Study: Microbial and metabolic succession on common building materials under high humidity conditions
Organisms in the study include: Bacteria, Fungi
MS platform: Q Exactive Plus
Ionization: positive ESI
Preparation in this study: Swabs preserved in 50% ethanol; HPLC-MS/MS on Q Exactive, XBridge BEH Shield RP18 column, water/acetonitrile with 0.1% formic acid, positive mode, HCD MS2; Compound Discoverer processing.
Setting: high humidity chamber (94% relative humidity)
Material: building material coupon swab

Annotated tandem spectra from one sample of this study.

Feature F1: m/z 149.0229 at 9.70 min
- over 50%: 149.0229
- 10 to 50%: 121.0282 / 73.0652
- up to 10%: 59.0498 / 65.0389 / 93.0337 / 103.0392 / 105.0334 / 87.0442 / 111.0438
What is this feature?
Ion formula C8H5O3+; adduct and structure open. Estimated probability 1.00.
Annotated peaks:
  65.0389: C5H5+ loss of C3O3
  93.0337: C6H5O+ loss of C2O2
  105.0334: C7H5O+ loss of CO2
  121.0282: C7H5O2+ loss of CO
  149.0229: precursor

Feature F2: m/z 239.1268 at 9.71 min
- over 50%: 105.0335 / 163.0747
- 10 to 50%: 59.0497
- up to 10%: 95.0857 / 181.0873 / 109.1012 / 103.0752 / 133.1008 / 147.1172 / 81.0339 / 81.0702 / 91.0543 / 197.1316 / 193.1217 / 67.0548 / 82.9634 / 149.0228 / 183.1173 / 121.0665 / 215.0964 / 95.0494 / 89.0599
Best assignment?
Likely formula C13H18O4 ([M+H]+, ion C13H19O4+). Estimated probability 0.97.
Annotated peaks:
  59.0497: C3H7O+ loss of C10H12O3
  67.0548: C5H7+ loss of C8H12O4
  81.0339: C5H5O+ loss of C8H14O3
  81.0702: C6H9+ loss of C7H10O4
  91.0543: C7H7+ loss of C6H12O4
  95.0857: C7H11+ loss of C6H8O4
  103.0752: C5H11O2+ loss of C8H8O2
  105.0335: C7H5O+ loss of C6H14O3
  109.1012: C8H13+ loss of C5H6O4
  133.1008: C10H13+ loss of C3H6O4
  147.1172: C11H15+ loss of C2H4O4
  163.0747: C10H11O2+ loss of C3H8O2
  193.1217: C12H17O2+ loss of CH2O2
Possible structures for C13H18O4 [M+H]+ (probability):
  2-[2-(2-methoxyethoxy)ethoxy]-1-phenylethanone, COCCOCCOCC(=O)c1ccccc1: 14%
  1-(2-hydroxypropoxy)propan-2-yl benzoate, CC(O)COCC(C)OC(=O)c1ccccc1: 9%
  not listed: 77%

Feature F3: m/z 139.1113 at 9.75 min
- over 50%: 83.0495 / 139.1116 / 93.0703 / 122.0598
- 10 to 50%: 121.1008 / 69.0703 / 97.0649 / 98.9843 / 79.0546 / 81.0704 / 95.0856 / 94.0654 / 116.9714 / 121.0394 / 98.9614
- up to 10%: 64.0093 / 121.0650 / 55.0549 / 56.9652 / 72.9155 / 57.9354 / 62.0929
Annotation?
Ion formula C9H15O+; adduct and structure open. Estimated probability 1.00.
Annotated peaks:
  55.0549: C4H7+ loss of C5H8O
  69.0703: C5H9+ loss of C4H6O
  79.0546: C6H7+ loss of C3H8O
  81.0704: C6H9+ loss of C3H6O
  83.0495: C5H7O+ loss of C4H8
  93.0703: C7H9+ loss of C2H6O
  95.0856: C7H11+ loss of C2H4O
  97.0649: C6H9O+ loss of C3H6
  121.1008: C9H13+ loss of H2O
  139.1116: precursor
Possible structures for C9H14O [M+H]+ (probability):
  2,4-Nonadienal, CCCCC=CC=CC=O: 14%
  Isophorone, CC1=CC(=O)CC(C)(C)C1: 10%
  CC(C)C1C=CC(=O)CC1: 4%
  not listed: 72%

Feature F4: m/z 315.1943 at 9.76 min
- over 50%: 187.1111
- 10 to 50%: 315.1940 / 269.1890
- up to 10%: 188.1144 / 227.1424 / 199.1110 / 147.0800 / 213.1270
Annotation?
1,4a-dimethyl-9-oxo-7-propan-2-yl-3,4,10,10a-tetrahydro-2H-phenanthrene-1-carboxylic acid, C20H26O3, [M+H]+, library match (level 2). SMILES CC(C)c1ccc2c(c1)C(=O)CC1C(C)(C(=O)O)CCCC21C A positional isomer or stereoisomer could give the same spectrum. Belongs to Lipids and lipid-like molecules > Prenol lipids.
Annotated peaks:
  147.0800: C10H11O+ loss of C10H16O2
  187.1111: C13H15O+ loss of C7H12O2
  199.1110: C14H15O+ loss of C6H12O2
  213.1270: C15H17O+ loss of C5H10O2
  227.1424: C16H19O+ loss of C4H8O2
  269.1890: C19H25O+ loss of CH2O2
  315.1940: precursor

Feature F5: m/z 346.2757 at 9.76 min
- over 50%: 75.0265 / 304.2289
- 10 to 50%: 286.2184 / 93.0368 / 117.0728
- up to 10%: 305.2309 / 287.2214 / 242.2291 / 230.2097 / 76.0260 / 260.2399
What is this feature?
Unassigned.

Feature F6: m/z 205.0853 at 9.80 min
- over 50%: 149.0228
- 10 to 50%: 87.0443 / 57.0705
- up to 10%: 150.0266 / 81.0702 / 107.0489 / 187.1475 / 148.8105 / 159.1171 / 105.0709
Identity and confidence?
Ion formula C12H13O3+; adduct and structure open. Estimated probability 1.00.
Annotated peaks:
  57.0705: C4H9+ loss of C8H4O3
  87.0443: C4H7O2+ loss of C8H6O
  149.0228: C8H5O3+ loss of C4H8

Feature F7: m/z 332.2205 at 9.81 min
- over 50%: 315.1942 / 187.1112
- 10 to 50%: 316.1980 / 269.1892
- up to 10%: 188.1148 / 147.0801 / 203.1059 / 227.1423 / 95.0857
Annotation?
Ion formula C20H30NO3+; adduct and structure open. Estimated probability 0.98.
Annotated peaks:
  147.0801: C10H11O+ loss of C10H19NO2
  187.1112: C13H15O+ loss of C7H15NO2
  203.1059: C13H15O2+ loss of C7H15NO
  269.1892: C19H25O+ loss of CH5NO2
  315.1942: C20H27O3+ loss of NH3

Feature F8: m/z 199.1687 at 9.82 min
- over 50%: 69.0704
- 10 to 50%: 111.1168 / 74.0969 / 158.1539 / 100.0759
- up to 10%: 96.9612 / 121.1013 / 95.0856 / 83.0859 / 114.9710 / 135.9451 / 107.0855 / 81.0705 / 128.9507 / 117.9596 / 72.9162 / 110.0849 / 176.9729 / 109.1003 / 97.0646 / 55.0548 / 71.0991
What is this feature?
Likely formula C12H22O2 ([M+H]+, ion C12H23O2+). Estimated probability 0.94.
Annotated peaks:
  69.0704: C5H9+ loss of C7H14O2
  81.0705: C6H9+ loss of C6H14O2
  83.0859: C6H11+ loss of C6H12O2
  95.0856: C7H11+ loss of C5H12O2
  107.0855: C8H11+ loss of C4H12O2
  111.1168: C8H15+ loss of C4H8O2
  121.1013: C9H13+ loss of C3H10O2

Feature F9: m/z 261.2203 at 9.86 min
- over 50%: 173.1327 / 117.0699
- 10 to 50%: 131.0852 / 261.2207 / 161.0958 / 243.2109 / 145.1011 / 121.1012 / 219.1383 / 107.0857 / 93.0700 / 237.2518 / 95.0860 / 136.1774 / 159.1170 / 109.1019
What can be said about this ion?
Ion formula C18H29O+; adduct and structure open. Estimated probability 1.00.
Annotated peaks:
  93.0700: C7H9+ loss of C11H20O
  95.0860: C7H11+ loss of C11H18O
  107.0857: C8H11+ loss of C10H18O
  109.1019: C8H13+ loss of C10H16O
  117.0699: C9H9+ loss of C9H20O
  121.1012: C9H13+ loss of C9H16O
  131.0852: C10H11+ loss of C8H18O
  145.1011: C11H13+ loss of C7H16O
  159.1170: C12H15+ loss of C6H14O
  161.0958: C11H13O+ loss of C7H16
  173.1327: C13H17+ loss of C5H12O
  243.2109: C18H27+ loss of H2O
  261.2207: precursor

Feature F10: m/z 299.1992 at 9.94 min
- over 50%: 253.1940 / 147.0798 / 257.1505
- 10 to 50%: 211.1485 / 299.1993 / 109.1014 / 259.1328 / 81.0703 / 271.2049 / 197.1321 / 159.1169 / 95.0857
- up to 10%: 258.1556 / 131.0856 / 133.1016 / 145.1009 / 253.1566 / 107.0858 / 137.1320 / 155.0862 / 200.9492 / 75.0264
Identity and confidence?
Ion formula C20H27O2+; adduct and structure open. Estimated probability 0.99.
Annotated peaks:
  81.0703: C6H9+
  95.0857: C7H11+
  107.0858: C8H11+ loss of C12H16O2
  109.1014: C8H13+ loss of C12H14O2
  131.0856: C10H11+ loss of C10H16O2
  133.1016: C10H13+ loss of C10H14O2
  137.1320: C10H17+ loss of C10H10O2
  145.1009: C11H13+ loss of C9H14O2
  147.0798: C10H11O+ loss of C10H16O
  155.0862: C12H11+ loss of C8H16O2
  159.1169: C12H15+ loss of C8H12O2
  197.1321: C15H17+ loss of C5H10O2
  211.1485: C16H19+ loss of C4H8O2
  253.1940: C19H25+ loss of CH2O2
  271.2049: C19H27O+ loss of CO
  299.1993: precursor
Possible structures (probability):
  CC(C)c1ccc2c(c1)CC1OC(=O)C3(C)CCCC2(C)C13 as [M+H]+: 16%
  CC(C)(O)c1ccc2c(c1)CCC1C(C)(C(=O)O)CCCC21C as [M+H-H2O]+: 6%
  CC(C)c1ccc2c(c1)C(O)CC1C(C)(C(=O)O)CCCC21C as [M+H-H2O]+: 6%
  CC(C)c1ccc2c(c1)C1CC3C(C)(C)CCCC23C(=O)O1 as [M+H]+ (in silico): 3%
  not listed: 69%

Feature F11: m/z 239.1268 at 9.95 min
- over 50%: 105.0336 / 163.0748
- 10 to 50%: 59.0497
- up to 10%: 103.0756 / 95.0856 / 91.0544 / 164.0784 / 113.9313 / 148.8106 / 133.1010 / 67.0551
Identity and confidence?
Likely formula C13H18O4 ([M+H]+, ion C13H19O4+). Estimated probability 0.98.
Annotated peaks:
  59.0497: C3H7O+ loss of C10H12O3
  91.0544: C7H7+ loss of C6H12O4
  95.0856: C7H11+ loss of C6H8O4
  103.0756: C5H11O2+ loss of C8H8O2
  105.0336: C7H5O+ loss of C6H14O3
  133.1010: C10H13+ loss of C3H6O4
  163.0748: C10H11O2+ loss of C3H8O2
Possible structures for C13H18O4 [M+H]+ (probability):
  2-[2-(2-methoxyethoxy)ethoxy]-1-phenylethanone, COCCOCCOCC(=O)c1ccccc1: 14%
  1-(2-hydroxypropoxy)propan-2-yl benzoate, CC(O)COCC(C)OC(=O)c1ccccc1: 9%
  not listed: 77%

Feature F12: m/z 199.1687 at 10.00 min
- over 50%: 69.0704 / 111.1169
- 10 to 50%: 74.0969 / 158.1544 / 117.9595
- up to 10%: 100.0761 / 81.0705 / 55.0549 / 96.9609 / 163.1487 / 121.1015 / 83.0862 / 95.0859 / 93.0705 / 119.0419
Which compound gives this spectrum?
Likely formula C12H22O2 ([M+H]+, ion C12H23O2+). Estimated probability 0.96.
Annotated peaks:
  55.0549: C4H7+ loss of C8H16O2
  69.0704: C5H9+ loss of C7H14O2
  81.0705: C6H9+ loss of C6H14O2
  83.0862: C6H11+ loss of C6H12O2
  111.1169: C8H15+ loss of C4H8O2
  121.1015: C9H13+ loss of C3H10O2
  163.1487: C12H19+ loss of 2 H2O

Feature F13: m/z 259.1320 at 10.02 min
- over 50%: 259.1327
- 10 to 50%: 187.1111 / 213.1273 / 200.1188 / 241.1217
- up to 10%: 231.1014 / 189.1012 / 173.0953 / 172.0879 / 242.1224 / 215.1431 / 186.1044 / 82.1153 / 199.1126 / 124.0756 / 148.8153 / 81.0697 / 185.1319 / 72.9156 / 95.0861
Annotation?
Ion formula C16H19O3+; adduct and structure open. Estimated probability 1.00.
Annotated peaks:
  81.0697: C6H9+ loss of C10H10O3
  95.0861: C7H11+ loss of C9H8O3
  173.0953: C12H13O+ loss of C4H6O2
  185.1319: C14H17+ loss of C2H2O3
  187.1111: C13H15O+ loss of C3H4O2
  199.1126: C14H15O+ loss of C2H4O2
  200.1188: C14H16O+•
  213.1273: C15H17O+ loss of CH2O2
  215.1431: C15H19O+ loss of CO2
  231.1014: C14H15O3+ loss of C2H4
  241.1217: C16H17O2+ loss of H2O
  259.1327: precursor

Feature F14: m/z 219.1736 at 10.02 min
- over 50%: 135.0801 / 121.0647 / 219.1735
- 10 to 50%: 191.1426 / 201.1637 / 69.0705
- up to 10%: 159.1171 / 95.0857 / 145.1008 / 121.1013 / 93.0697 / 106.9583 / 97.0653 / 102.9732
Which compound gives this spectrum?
Ion formula C15H23O+; adduct and structure open. Estimated probability 1.00.
Annotated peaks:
  69.0705: C5H9+ loss of C10H14O
  121.0647: C8H9O+ loss of C7H14
  135.0801: C9H11O+ loss of C6H12
  159.1171: C12H15+ loss of C3H8O
  191.1426: C13H19O+ loss of C2H4
  201.1637: C15H21+ loss of H2O
  219.1735: precursor

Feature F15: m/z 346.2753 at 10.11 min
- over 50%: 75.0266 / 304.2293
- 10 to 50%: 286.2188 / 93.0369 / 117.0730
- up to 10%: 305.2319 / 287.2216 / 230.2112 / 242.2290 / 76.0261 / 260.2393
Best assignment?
Unassigned.

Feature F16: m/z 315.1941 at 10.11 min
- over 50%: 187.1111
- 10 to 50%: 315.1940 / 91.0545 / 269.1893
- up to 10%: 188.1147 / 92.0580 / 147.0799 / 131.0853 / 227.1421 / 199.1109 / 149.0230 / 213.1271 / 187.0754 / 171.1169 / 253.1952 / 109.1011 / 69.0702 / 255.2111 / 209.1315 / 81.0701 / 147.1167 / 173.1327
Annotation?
Level 3: C20H26O3 | [M+H]+ | 1,4a-dimethyl-9-oxo-7-propan-2-yl-3,4,10,10a-tetrahydro-2H-phenanthrene-1-carboxylic acid or isomer | C(=O)(O)C1(C)CCCC2(C)c3ccc(C(C)C)cc3C(=O)CC12.
Annotated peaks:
  131.0853: C10H11+ loss of C10H16O3
  147.0799: C10H11O+ loss of C10H16O2
  173.1327: C13H17+ loss of C7H10O3
  187.1111: C13H15O+ loss of C7H12O2
  199.1109: C14H15O+ loss of C6H12O2
  209.1315: C16H17+ loss of C4H10O3
  213.1271: C15H17O+ loss of C5H10O2
  227.1421: C16H19O+ loss of C4H8O2
  269.1893: C19H25O+ loss of CH2O2
  315.1940: precursor

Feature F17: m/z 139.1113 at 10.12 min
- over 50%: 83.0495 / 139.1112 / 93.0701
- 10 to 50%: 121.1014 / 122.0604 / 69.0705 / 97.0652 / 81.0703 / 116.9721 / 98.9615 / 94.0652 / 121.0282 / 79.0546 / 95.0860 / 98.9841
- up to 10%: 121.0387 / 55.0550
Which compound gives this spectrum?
Ion formula C9H15O+; adduct and structure open. Estimated probability 1.00.
Annotated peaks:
  55.0550: C4H7+ loss of C5H8O
  69.0705: C5H9+ loss of C4H6O
  79.0546: C6H7+ loss of C3H8O
  81.0703: C6H9+ loss of C3H6O
  83.0495: C5H7O+ loss of C4H8
  93.0701: C7H9+ loss of C2H6O
  95.0860: C7H11+ loss of C2H4O
  97.0652: C6H9O+ loss of C3H6
  121.1014: C9H13+ loss of H2O
  139.1112: precursor

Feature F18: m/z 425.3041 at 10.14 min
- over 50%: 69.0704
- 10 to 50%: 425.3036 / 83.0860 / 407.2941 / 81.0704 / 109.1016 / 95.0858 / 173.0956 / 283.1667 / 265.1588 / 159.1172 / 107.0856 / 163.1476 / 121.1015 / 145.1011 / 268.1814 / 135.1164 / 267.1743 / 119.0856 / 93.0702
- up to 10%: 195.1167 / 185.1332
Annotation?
Ion formula C28H41O3+; adduct and structure open. Likely class: Steroids and steroid derivatives. Estimated probability 1.00.
Annotated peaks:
  69.0704: C5H9+
  81.0704: C6H9+
  83.0860: C6H11+
  93.0702: C7H9+
  95.0858: C7H11+
  107.0856: C8H11+
  109.1016: C8H13+
  119.0856: C9H11+
  121.1015: C9H13+
  135.1164: C10H15+
  145.1011: C11H13+
  159.1172: C12H15+
  163.1476: C12H19+
  173.0956: C12H13O+
  185.1332: C14H17+
  195.1167: C15H15+
  265.1588: C19H21O+ loss of C9H20O2
  267.1743: C19H23O+ loss of C9H18O2
  268.1814: C19H24O+•
  407.2941: C28H39O2+ loss of H2O
  425.3036: precursor

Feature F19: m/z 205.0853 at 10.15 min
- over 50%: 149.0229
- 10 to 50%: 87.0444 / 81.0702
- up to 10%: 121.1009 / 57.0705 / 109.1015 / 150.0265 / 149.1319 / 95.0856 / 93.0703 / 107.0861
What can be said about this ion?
Ion formula C12H13O3+; adduct and structure open. Estimated probability 1.00.
Annotated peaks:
  57.0705: C4H9+ loss of C8H4O3
  81.0702: C6H9+ loss of C6H4O3
  87.0444: C4H7O2+ loss of C8H6O
  121.1009: C9H13+ loss of C3O3
  149.0229: C8H5O3+ loss of C4H8

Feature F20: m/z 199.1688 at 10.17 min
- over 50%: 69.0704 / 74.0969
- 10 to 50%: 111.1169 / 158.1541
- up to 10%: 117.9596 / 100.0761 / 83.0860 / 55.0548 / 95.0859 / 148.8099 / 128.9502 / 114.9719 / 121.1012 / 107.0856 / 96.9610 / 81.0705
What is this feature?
Likely formula C12H22O2 ([M+H]+, ion C12H23O2+). Estimated probability 0.96.
Annotated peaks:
  55.0548: C4H7+ loss of C8H16O2
  69.0704: C5H9+ loss of C7H14O2
  83.0860: C6H11+ loss of C6H12O2
  95.0859: C7H11+ loss of C5H12O2
  107.0856: C8H11+ loss of C4H12O2
  111.1169: C8H15+ loss of C4H8O2
  121.1012: C9H13+ loss of C3H10O2

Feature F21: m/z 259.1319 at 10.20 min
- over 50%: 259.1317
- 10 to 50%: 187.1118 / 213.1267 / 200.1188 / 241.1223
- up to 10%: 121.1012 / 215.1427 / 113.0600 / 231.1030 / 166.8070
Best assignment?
Ion formula C16H19O3+; adduct and structure open. Estimated probability 1.00.
Annotated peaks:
  113.0600: C6H9O2+ loss of C10H10O
  121.1012: C9H13+ loss of C7H6O3
  187.1118: C13H15O+ loss of C3H4O2
  200.1188: C14H16O+•
  213.1267: C15H17O+ loss of CH2O2
  215.1427: C15H19O+ loss of CO2
  241.1223: C16H17O2+ loss of H2O
  259.1317: precursor

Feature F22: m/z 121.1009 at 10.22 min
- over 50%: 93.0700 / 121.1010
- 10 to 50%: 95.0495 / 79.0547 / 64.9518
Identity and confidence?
Ion formula C9H13+; adduct and structure open. Estimated probability 0.99.
Annotated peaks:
  79.0547: C6H7+ loss of C3H6
  93.0700: C7H9+ loss of C2H4
  121.1010: precursor

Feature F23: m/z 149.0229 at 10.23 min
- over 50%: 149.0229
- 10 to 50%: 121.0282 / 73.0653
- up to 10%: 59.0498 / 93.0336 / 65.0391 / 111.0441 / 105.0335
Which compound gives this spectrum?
Ion formula C8H5O3+; adduct and structure open. Possibly formed in the source. Estimated probability 1.00.
Annotated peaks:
  65.0391: C5H5+ loss of C3O3
  93.0336: C6H5O+ loss of C2O2
  105.0335: C7H5O+ loss of CO2
  121.0282: C7H5O2+ loss of CO
  149.0229: precursor

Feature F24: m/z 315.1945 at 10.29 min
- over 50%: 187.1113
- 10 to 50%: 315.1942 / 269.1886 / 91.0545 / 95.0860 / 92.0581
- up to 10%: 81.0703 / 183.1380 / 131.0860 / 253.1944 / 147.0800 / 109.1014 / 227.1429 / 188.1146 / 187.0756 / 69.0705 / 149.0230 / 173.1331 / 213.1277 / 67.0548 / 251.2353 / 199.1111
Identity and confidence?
Tentative: 1,4a-dimethyl-9-oxo-7-propan-2-yl-3,4,10,10a-tetrahydro-2H-phenanthrene-1-carboxylic acid (C20H26O3, [M+H]+), CC(C)c1ccc2c(c1)C(=O)CC1C(C)(C(=O)O)CCCC21C, or a close isomer. Belongs to Lipids and lipid-like molecules / Prenol lipids.
Annotated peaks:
  131.0860: C10H11+ loss of C10H16O3
  147.0800: C10H11O+ loss of C10H16O2
  173.1331: C13H17+ loss of C7H10O3
  187.1113: C13H15O+ loss of C7H12O2
  199.1111: C14H15O+ loss of C6H12O2
  213.1277: C15H17O+ loss of C5H10O2
  227.1429: C16H19O+ loss of C4H8O2
  315.1942: precursor

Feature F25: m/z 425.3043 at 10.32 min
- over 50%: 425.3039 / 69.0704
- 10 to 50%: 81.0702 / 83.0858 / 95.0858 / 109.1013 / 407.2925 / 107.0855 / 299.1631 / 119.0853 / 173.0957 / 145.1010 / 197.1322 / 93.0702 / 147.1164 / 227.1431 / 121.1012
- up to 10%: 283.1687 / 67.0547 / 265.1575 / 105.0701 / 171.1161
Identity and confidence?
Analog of Ergosterol peroxide (CC(C)C(C)C=CC(C)C1CCC2C1(C)CCC1C23C=CC2(CC(O)CCC12C)OO3); mass difference -4.0313, -H4. Formula C28H40O3, [M+H]+. Treat the relationship as a lead only.
Annotated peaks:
  67.0547: C5H7+
  69.0704: C5H9+
  81.0702: C6H9+
  83.0858: C6H11+
  93.0702: C7H9+
  95.0858: C7H11+
  105.0701: C8H9+
  107.0855: C8H11+
  109.1013: C8H13+
  119.0853: C9H11+
  121.1012: C9H13+
  145.1010: C11H13+
  147.1164: C11H15+
  171.1161: C13H15+
  173.0957: C12H13O+
  265.1575: C19H21O+ loss of C9H20O2
  407.2925: C28H39O2+ loss of H2O
  425.3039: precursor
